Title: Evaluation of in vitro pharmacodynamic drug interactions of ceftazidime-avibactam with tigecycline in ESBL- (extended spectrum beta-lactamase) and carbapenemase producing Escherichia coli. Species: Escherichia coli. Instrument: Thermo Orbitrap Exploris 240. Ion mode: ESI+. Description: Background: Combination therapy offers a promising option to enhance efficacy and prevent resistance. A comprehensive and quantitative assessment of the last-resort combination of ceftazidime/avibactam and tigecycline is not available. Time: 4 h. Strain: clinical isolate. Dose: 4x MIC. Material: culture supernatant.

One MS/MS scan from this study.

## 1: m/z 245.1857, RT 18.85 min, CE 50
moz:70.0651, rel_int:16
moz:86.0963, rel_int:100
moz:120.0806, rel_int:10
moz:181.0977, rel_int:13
C12H25N2O3+; most likely C12H24N2O3 as [M+H]+. No structure assigned. (p = 0.99).
Peak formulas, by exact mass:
m/z 70.0651 C4H8N+
m/z 86.0963 C5H12N+
m/z 120.0806 C8H10N+
